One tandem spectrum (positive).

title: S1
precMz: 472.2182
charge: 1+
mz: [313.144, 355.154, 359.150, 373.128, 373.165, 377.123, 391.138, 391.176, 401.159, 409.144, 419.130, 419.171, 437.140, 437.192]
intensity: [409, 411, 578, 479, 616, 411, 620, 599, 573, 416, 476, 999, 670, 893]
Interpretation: Ion formula C22H34NO10+; adduct and structure open. Retention 5.3 min.
Assigned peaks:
313.144 C19H21O4+
355.154 C21H23O5+
359.150 C20H23O6+
373.128 C20H21O7+ (loss of C2H13NO3)
373.165 C21H25O6+ (loss of CH9NO4)
377.123 C19H21O8+ (loss of C3H13NO2)
391.138 C20H23O8+ (loss of C2H11NO2)
391.176 C21H27O7+ (loss of CH7NO3)
401.159 C22H25O7+ (loss of H9NO3)
419.171 C22H27O8+ (loss of 2 H2O + NH3)

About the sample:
Source given for the study: environmental samples
Acquired on: Q Exactive
Study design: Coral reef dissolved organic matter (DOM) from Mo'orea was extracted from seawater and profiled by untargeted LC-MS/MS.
Material: seawater DOM (PPL extract)
Setting: coral reef, Mo'orea
Method: Q Exactive LC-MS/MS, PPL extract
Title: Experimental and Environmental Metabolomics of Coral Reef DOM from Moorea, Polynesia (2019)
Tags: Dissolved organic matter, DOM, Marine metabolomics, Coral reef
